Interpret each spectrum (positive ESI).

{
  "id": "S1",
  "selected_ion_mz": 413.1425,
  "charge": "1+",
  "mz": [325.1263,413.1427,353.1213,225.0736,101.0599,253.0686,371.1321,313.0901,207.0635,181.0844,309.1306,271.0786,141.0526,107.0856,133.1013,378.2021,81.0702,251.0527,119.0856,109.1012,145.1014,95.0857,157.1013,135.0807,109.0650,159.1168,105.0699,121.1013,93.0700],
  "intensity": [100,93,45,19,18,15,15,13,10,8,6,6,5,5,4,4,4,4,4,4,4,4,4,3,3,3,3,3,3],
  "annotation": ["C14H22NaO7+ loss of C3H4O3","C17H26NaO10+ (precursor)","C15H22NaO8+ loss of C2H4O2","C9H14NaO5+","C5H9O2+","C10H14NaO6+","C15H24NaO9+ loss of C2H2O","C12H18NaO8+","C9H12NaO4+","C8H14NaO3+","C14H22NaO6+","C10H16NaO7+","C5H10NaO3+","C8H11+","C10H13+","","","","","","","","","","","","","",""]
}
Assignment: C17H26NaO10+; most likely C17H26O10 as [M+Na]+. No structure assigned. Class: Carboxylic acids and derivatives. tR 507 s.

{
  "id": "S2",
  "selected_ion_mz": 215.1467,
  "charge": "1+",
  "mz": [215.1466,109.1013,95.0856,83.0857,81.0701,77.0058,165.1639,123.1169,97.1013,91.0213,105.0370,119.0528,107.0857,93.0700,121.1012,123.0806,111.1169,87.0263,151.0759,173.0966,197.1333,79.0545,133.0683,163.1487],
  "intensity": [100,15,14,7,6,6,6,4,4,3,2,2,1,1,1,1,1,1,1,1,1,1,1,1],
  "annotation": ["C12H23OS+ (precursor)","C8H13+","C7H11+","C6H11+","C6H9+","C2H5OS+","C12H21+ loss of H2OS","C9H15+ loss of C3H8OS","C7H13+","C3H7OS+","C4H9OS+","C5H11OS+ loss of C7H12","C8H11+","C7H9+","C9H13+ loss of C3H10OS","C8H11O+ loss of C4H12S","C8H15+","C4H7S+","","","","","",""]
}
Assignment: C12H23OS+; most likely C12H22OS as [M+H]+. No structure assigned. tR 512 s.

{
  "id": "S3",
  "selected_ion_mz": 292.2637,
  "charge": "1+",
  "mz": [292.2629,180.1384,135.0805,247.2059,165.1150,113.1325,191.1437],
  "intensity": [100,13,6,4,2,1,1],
  "annotation": ["C19H34NO+ (precursor)","C11H18NO+","C9H11O+","C17H27O+ loss of C2H7N","C10H15NO+•","C8H17+","C13H19O+"]
}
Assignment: C19H34NO+; most likely C19H33NO as [M+H]+. No structure assigned. Class: Benzene and substituted derivatives. tR 512 s.

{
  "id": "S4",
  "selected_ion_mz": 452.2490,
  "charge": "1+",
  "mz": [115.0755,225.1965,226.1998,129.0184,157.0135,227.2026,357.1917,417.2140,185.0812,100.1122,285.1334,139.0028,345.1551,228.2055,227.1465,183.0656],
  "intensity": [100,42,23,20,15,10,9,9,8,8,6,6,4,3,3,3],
  "annotation": ["C6H11O2+","","","C5H5O4+","C6H5O5+","","C18H29O7+ loss of C2H9NO3","","C9H13O4+","","","","","","",""]
}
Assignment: C20H38NO10+; most likely C20H34O10 as [M+NH4]+. No structure assigned. Class: Carboxylic acids and derivatives. tR 517 s.

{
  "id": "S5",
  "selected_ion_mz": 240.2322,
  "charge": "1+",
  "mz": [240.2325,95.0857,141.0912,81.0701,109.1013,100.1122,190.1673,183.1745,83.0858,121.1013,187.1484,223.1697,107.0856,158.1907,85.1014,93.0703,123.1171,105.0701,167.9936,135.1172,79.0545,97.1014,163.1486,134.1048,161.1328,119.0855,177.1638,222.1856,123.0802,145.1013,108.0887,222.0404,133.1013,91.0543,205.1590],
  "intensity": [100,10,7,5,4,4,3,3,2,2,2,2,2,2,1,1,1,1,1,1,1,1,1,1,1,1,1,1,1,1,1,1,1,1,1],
  "annotation": ["C15H30NO+ (precursor)","C7H11+","","C6H9+","C8H13+","C6H14N+","","C12H23O+ loss of C3H7N","C6H11+","C9H13+","","","C8H11+","C10H24N+ loss of C5H6O","C6H13+","C7H9+","C9H15+","C8H9+","","","C6H7+","C7H13+","C12H19+ loss of C3H11NO","","","C9H11+","C13H21+ loss of C2H9NO","","C8H11O+","","","","","C7H7+",""]
}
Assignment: Composition C15H30NO+; not identified further. tR 518 s.

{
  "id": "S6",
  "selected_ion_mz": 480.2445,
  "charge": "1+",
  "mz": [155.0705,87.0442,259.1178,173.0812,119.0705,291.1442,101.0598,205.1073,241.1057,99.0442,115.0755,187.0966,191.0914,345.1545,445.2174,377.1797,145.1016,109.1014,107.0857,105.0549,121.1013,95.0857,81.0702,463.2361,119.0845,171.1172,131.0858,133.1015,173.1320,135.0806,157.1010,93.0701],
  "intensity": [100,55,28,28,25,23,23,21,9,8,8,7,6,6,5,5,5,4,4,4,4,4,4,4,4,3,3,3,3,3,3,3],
  "annotation": ["C8H11O3+","C4H7O2+","C12H19O6+","C8H13O4+","C5H11O3+","C13H23O7+","C5H9O2+","C9H17O5+","","C5H7O2+","C6H11O2+","C9H15O4+","C8H15O5+","C16H25O8+","","","C11H13+","C8H13+","C8H11+","","","","","","","","","","","","",""]
}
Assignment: C21H38NO11+; most likely C21H34O11 as [M+NH4]+. No structure assigned. tR 520 s.

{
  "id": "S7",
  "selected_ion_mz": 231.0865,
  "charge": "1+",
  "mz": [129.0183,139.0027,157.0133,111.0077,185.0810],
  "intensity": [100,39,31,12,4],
  "annotation": ["C5H5O4+","","C6H5O5+ loss of C4H10O","C5H3O3+",""]
}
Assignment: Composition C10H15O6+; not identified further. Class: Carboxylic acids and derivatives. tR 524 s.

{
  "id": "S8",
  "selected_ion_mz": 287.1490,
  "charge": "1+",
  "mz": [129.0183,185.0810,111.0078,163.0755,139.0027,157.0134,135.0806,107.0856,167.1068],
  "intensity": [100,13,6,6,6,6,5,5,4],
  "annotation": ["C5H5O4+","C9H13O4+","C5H3O3+","","","C6H5O5+","C9H11O+","C8H11+",""]
}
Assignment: Best ion formula, uncertain: C14H23O6+. tR 525 s.

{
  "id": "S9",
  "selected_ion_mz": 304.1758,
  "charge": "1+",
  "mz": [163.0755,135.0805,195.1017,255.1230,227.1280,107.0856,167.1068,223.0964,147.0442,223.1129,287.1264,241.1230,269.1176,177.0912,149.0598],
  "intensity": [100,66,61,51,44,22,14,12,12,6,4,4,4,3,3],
  "annotation": ["C10H11O2+","C9H11O+","C11H15O3+","C13H19O5+ loss of CH7NO","C12H19O4+ loss of C2H7NO2","C8H11+","C10H15O2+","C12H15O4+ loss of C2H11NO2","C9H7O2+","","","","","",""]
}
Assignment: Composition C14H26NO6+; not identified further. tR 538 s.

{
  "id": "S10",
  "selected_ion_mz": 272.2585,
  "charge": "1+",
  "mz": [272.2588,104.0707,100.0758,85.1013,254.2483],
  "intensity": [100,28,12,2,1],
  "annotation": ["C16H34NO2+ (precursor)","C4H10NO2+","C5H10NO+","C6H13+","C16H32NO+ loss of H2O"]
}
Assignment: C16H34NO2+; most likely C16H33NO2 as [M+H]+. No structure assigned. tR 544 s.

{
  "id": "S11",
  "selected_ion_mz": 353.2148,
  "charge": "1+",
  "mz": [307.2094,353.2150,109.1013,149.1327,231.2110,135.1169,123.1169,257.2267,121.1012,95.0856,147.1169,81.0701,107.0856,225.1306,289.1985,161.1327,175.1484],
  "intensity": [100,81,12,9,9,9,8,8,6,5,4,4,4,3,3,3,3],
  "annotation": ["C19H31OS+ loss of CH2O2","C20H33O3S+ (precursor)","C8H13+","C11H17+","C17H27+","C10H15+","C9H15+","C19H29+ loss of CH4O3S","C9H13+","C7H11+","","","","","","",""]
}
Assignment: C20H33O3S+; most likely C20H32O3S as [M+H]+. No structure assigned. tR 546 s.

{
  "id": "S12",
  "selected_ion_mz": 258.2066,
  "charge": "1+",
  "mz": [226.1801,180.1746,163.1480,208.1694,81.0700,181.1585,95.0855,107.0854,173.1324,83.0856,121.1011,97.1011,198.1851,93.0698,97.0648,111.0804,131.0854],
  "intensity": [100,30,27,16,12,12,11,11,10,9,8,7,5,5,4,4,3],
  "annotation": ["C13H24NO2+ loss of CH4O","C12H22N+ loss of C2H6O3","C12H19+ loss of C2H9NO3","C13H22NO+ loss of CH6O2","C6H9+","C12H21O+ loss of C2H7NO2","C7H11+","C8H11+","C13H17+ loss of CH11NO3","C6H11+","C9H13+","C7H13+","C12H24NO+ loss of C2H4O2","C7H9+","","",""]
}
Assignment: C14H28NO3+; most likely C14H27NO3 as [M+H]+. No structure assigned. Class: Fatty Acyls. tR 549 s.
Chance of each structure for C14H27NO3 [M+H]+: COC(=O)CCCCCCCCCCCC(N)=O (in silico): 0.09; 14-amino-14-oxotetradecanoic acid, NC(=O)CCCCCCCCCCCCC(=O)O (in silico): 0.03; other: 0.88

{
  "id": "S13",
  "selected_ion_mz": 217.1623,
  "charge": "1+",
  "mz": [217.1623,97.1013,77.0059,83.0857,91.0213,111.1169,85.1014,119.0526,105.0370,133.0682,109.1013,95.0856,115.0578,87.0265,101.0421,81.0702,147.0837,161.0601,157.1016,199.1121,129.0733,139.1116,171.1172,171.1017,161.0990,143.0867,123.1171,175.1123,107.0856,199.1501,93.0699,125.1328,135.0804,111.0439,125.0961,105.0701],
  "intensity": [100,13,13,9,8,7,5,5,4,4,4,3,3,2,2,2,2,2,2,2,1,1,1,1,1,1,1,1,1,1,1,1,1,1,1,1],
  "annotation": ["C12H25OS+ (precursor)","C7H13+","C2H5OS+","C6H11+","C3H7OS+","C8H15+","C6H13+","C5H11OS+ loss of C7H14","C4H9OS+","C6H13OS+ loss of C6H12","C8H13+","C7H11+","C6H11S+","C4H7S+","C5H9S+","C6H9+","C7H15OS+ loss of C5H10","","","","C7H13S+ loss of C5H12O","C9H15O+ loss of C3H10S","","","C8H17OS+ loss of C4H8","","C9H15+ loss of C3H10OS","","C8H11+","","C7H9+","C9H17+ loss of C3H8OS","","","C8H13O+ loss of C4H12S",""]
}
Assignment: C12H25OS+; most likely C12H24OS as [M+H]+. No structure assigned. tR 550 s.

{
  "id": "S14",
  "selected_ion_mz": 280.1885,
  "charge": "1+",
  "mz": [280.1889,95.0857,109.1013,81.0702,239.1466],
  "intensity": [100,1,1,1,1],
  "annotation": ["C14H27NNaO3+ (precursor)","C7H11+","C8H13+","C6H9+",""]
}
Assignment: C14H27NNaO3+; most likely C14H27NO3 as [M+Na]+. No structure assigned. Class: Fatty Acyls. Another ion of the same compound would help confirm this. tR 551 s.

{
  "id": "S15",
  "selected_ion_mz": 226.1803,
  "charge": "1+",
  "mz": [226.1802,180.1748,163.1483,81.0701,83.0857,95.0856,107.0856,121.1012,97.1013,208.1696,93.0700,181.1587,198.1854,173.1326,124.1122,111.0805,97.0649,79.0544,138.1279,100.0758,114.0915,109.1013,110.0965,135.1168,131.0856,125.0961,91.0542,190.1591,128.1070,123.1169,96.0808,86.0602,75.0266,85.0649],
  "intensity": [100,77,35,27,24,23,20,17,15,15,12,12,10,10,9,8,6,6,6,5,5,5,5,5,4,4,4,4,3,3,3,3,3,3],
  "annotation": ["C13H24NO2+ (precursor)","C12H22N+ loss of CH2O2","C12H19+ loss of CH5NO2","C6H9+","C6H11+","C7H11+","C8H11+","C9H13+","C7H13+","C13H22NO+ loss of H2O","C7H9+","C12H21O+ loss of CH3NO","","C13H17+ loss of 2 H2O + NH3","C8H14N+","C7H11O+","C6H9O+","C6H7+","C9H16N+ loss of C4H8O2","C5H10NO+","C6H12NO+","C8H13+","C7H12N+","C10H15+ loss of C3H9NO2","C10H11+ loss of C3H13NO2","C8H13O+","C7H7+","C13H20N+ loss of 2 H2O","C7H14NO+ loss of C6H10O","C9H15+","C6H10N+","","","C5H9O+"]
}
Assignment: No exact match. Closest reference: Brassylic acid, O=C(O)CCCCCCCCCCCC(=O)O ([M+H-H2O]+ 227.1642), shifted by -0.9840 (+HN -O). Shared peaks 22, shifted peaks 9. Ion formula C13H24NO2+. Likely change: O replaced by NH (such as acid to amide). Treat the relationship as a lead only. Possibly an in-source product of S12. tR 551 s.

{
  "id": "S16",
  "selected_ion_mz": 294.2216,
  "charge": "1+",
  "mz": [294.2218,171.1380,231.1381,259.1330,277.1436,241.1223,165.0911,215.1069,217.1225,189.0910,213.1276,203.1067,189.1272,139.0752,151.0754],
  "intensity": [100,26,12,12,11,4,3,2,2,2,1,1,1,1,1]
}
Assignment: No confident match or formula. tR 552 s.

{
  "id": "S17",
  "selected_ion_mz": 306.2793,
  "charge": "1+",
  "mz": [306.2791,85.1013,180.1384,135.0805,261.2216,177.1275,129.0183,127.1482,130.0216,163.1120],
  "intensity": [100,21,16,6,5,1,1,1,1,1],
  "annotation": ["C20H36NO+ (precursor)","C6H13+","C11H18NO+","C9H11O+","C18H29O+ loss of C2H7N","C12H17O+","","C9H19+","",""]
}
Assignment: C20H36NO+; most likely C20H35NO as [M+H]+. No structure assigned. tR 553 s.

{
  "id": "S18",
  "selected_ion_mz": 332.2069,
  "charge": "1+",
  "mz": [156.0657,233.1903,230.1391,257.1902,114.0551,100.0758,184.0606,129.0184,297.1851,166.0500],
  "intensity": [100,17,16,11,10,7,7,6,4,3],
  "annotation": ["C7H10NO3+","","C11H20NO4+","","C5H8NO2+","C5H10NO+","","C5H5O4+","",""]
}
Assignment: C16H30NO6+; most likely C16H29NO6 as [M+H]+. No structure assigned. tR 554 s.

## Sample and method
Source given for the study: environmental samples
Instrument: Q Exactive
Study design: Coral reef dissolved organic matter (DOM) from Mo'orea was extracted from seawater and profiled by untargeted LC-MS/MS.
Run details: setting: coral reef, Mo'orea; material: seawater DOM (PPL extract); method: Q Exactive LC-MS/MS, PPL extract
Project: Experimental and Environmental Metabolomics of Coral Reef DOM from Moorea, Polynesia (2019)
